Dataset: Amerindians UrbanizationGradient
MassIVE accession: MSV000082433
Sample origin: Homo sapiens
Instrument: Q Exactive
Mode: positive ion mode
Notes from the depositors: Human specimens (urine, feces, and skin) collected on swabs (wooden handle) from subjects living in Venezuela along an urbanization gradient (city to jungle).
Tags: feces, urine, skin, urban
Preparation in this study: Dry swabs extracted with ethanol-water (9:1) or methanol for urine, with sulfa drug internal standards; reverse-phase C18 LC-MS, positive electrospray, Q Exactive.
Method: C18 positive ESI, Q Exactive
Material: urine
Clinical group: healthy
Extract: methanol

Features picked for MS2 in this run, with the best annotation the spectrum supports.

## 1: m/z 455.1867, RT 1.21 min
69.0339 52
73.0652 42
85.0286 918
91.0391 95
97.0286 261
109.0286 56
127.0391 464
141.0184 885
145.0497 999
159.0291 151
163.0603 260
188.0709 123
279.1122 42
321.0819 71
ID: Main product ions: 145.0497 C6H9O4+, 85.0286 C4H5O2+. C17H31N2O12+; most likely C17H27NO12 as [M+NH4]+. No structure assigned. Likely class: Organooxygen compounds.

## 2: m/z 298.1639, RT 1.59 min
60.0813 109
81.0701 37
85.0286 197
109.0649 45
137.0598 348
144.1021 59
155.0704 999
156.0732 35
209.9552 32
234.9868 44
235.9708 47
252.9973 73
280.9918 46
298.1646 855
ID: Main product ions: 155.0704 C8H11O3+, 137.0598 C8H9O2+, 85.0286 C4H5O2+. Composition C15H24NO5+; not identified further.

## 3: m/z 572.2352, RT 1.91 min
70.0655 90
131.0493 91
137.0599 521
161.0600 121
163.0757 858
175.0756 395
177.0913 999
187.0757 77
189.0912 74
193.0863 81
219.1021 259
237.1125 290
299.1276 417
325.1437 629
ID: Fragment formulas: 177.0913 C11H13O2+, 163.0757 C10H11O2+, 137.0599 C8H9O2+. C26H38NO13+; most likely C26H34O13 as [M+NH4]+. No structure assigned.

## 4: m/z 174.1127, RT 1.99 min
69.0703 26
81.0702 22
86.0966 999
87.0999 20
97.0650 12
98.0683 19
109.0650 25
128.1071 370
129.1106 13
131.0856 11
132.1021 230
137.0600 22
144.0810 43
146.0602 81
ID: Assigned ions: 132.1021 C6H14NO2+, 128.1071 C7H14NO+, 86.0966 C5H12N+. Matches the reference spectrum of N-acetyl-l-leucine. Formula C8H15NO3, ion [M+H]+, structure CC(=O)NC(CC(C)C)C(=O)O. The isomer N-Acetyl-D-allo-isoleucine (CCC(C)C(NC(C)=O)C(=O)O) fits about as well.

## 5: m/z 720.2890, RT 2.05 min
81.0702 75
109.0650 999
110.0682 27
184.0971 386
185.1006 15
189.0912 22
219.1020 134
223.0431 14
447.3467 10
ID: Formula only (level 4): ion C32H50NO15S+; adduct uncertain.

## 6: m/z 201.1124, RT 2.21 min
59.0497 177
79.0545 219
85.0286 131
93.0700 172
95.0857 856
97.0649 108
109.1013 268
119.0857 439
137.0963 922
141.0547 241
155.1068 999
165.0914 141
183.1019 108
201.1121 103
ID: Peaks explained: 155.1068 C9H15O2+, 137.0963 C9H13O+, 119.0857 C9H11+, 95.0857 C7H11+. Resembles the [M+H]+ spectrum of Heptylmalonic acid (CCCCCCCC(C(=O)O)C(=O)O, m/z 203.1278); the precursor differs by -H2. (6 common, 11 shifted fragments) That gives C10H16O4 ([M+H]+). The link is tentative.

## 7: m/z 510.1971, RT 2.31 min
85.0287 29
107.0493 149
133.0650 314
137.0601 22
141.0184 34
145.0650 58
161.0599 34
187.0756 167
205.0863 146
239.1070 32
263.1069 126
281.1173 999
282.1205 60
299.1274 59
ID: Fragments: 281.1173 C18H17O3+, 187.0756 C12H11O2+, 133.0650 C9H9O+. C24H32NO11+; most likely C24H28O11 as [M+NH4]+. No structure assigned.

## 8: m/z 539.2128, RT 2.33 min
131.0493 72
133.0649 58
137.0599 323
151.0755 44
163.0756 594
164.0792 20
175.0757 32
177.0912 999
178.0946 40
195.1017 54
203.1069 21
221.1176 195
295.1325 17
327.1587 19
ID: Peaks explained: 177.0912 C11H13O2+, 163.0756 C10H11O2+, 137.0599 C8H9O2+. Composition C26H35O12+; not identified further.

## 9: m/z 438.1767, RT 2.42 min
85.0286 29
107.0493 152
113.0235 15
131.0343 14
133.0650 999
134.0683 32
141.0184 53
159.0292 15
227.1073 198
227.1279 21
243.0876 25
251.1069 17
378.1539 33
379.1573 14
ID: Fragments: 227.1073 C15H15O2+, 133.0650 C9H9O+, 107.0493 C7H7O+. C21H28NO9+; most likely C21H24O9 as [M+NH4]+. No structure assigned.

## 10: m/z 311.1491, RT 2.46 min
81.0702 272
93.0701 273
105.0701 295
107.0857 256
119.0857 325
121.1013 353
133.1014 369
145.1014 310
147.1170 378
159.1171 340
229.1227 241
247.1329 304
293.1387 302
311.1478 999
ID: Peaks explained: 159.1171 C12H15+, 147.1170 C11H15+, 145.1014 C11H13+, 133.1014 C10H13+, 121.1013 C9H13+, 119.0857 C9H11+. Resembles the [M+H]+ spectrum of Verrucarol (CC1=CC2OC3CC(O)C(C)(C2(CO)CC1)C31CO1, m/z 267.1591); the precursor differs by +CO2. (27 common, 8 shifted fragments) Formula C16H22O6, [M+H]+. The formula is firmer than the structure.

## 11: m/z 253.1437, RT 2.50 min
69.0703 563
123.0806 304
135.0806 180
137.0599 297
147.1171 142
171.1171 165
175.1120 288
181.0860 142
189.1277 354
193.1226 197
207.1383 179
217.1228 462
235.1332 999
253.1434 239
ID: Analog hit: 14-Hydroxy-Parthenolide | C=C1C(=O)OC2C1CCC(CO)=CCCC1(C)OC21 | [M+H]+ | delta -12.0000 | -C. (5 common, 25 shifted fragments) That gives C14H20O4 ([M+H]+). Treat the relationship as a lead only.

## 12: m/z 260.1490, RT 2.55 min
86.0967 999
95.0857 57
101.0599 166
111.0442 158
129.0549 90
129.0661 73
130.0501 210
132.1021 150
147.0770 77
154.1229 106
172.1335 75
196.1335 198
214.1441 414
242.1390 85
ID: Peaks explained: 214.1441 C11H20NO3+, 196.1335 C11H18NO2+, 101.0599 C5H9O2+, 86.0967 C5H12N+. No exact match. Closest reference: 3-hydroxypentanoyl leucine, CCC(O)CC(=O)NC(CC(C)C)C(=O)O ([M+H]+ 232.1543), shifted by +27.9949 (+CO). 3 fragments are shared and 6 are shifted. That gives C12H21NO5 ([M+H]+). The formula is firmer than the structure.

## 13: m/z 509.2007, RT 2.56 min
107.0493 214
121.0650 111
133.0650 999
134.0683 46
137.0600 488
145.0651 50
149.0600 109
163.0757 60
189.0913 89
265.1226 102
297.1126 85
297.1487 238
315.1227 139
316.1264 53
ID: Fragments: 315.1227 C18H19O5+, 297.1487 C19H21O3+, 137.0600 C8H9O2+, 133.0650 C9H9O+, 121.0650 C8H9O+, 107.0493 C7H7O+. C25H33O11+; most likely C25H32O11 as [M+H]+. No structure assigned.

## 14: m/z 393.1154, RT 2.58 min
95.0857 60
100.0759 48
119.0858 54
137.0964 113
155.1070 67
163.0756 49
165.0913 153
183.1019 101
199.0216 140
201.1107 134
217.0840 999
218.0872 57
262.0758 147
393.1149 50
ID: Assigned ions: 217.0840 C11H14NaO3+, 199.0216 C6H8NaO6+, 165.0913 C10H13O2+, 137.0964 C9H13O+. C17H22NaO9+; most likely C17H22O9 as [M+Na]+. No structure assigned.

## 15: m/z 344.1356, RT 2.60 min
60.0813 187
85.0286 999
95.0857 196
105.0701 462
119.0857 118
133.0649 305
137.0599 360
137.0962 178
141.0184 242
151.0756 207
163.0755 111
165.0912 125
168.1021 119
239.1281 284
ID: Fragments: 105.0701 C8H9+, 85.0286 C4H5O2+. C15H22NO8+; most likely C15H18O8 as [M+NH4]+. No structure assigned. Likely class: Organooxygen compounds.
Ranked candidates for C15H18O8 [M+NH4]+: 4-vinylguaiacol glucuronide, C=Cc1ccc(OC2OC(C(=O)O)C(O)C(O)C2O)c(OC)c1 21% | none of these 79%

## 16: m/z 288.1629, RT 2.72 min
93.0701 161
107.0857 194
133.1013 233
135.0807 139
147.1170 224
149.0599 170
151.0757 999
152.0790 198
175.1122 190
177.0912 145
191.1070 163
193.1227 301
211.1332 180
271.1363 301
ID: Main product ions: 271.1363 C14H23O3S+, 193.1227 C12H17O2+, 151.0757 C9H11O2+. Precursor ion composition C14H26NO3S+; no structure assigned.

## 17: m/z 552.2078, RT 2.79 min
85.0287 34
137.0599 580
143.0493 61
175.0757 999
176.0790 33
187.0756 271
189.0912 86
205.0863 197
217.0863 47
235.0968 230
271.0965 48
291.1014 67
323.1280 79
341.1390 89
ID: Peaks explained: 341.1390 C20H21O5+, 235.0968 C13H15O4+, 205.0863 C12H13O3+, 187.0756 C12H11O2+, 175.0757 C11H11O2+, 137.0599 C8H9O2+. C26H34NO12+; most likely C26H30O12 as [M+NH4]+. No structure assigned. Likely class: Lignan glycosides.
Ranked candidates for C26H30O12 [M+NH4]+: COc1cc(C2OCC3C(c4ccc(OC5OC(C(=O)O)C(O)C(O)C5O)c(OC)c4)OCC23)ccc1O (in silico) 12% | none of these 88%

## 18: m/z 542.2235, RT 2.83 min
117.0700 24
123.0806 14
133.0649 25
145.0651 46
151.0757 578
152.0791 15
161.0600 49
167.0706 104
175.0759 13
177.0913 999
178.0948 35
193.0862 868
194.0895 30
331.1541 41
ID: Peaks explained: 193.0862 C11H13O3+, 177.0913 C11H13O2+, 167.0706 C9H11O3+, 161.0600 C10H9O2+, 151.0757 C9H11O2+, 145.0651 C10H9O+. C25H36NO12+; most likely C25H32O12 as [M+NH4]+. No structure assigned.

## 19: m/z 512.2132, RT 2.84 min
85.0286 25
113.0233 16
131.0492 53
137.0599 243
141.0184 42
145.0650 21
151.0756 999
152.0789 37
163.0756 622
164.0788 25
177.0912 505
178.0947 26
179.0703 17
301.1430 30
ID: Main product ions: 177.0912 C11H13O2+, 163.0756 C10H11O2+, 151.0756 C9H11O2+, 141.0184 C6H5O4+, 137.0599 C8H9O2+, 131.0492 C9H7O+. C24H34NO11+; most likely C24H30O11 as [M+NH4]+. No structure assigned.

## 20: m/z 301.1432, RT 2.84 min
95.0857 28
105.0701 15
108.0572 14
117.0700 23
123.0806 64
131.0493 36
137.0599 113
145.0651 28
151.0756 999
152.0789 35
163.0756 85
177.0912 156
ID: Peaks explained: 151.0756 C9H11O2+, 137.0599 C8H9O2+. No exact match. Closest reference: Epiafzelechin Trimethyl Ether, COc1ccc(C2Oc3cc(OC)cc(OC)c3CC2O)cc1 ([M+H]+ 317.1384), shifted by -15.9949 (-O). (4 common, 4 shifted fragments) That gives C18H20O4 ([M+H]+). The scaffold is a hypothesis.
